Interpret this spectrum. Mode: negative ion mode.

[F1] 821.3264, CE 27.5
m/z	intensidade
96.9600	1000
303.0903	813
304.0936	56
Unknown.

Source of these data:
Study organism: Calystegia hederacea
MS platform: Q Exactive
Project: Reference metabolome of Calystegia hederacea, several tissues, redundant spectra removed
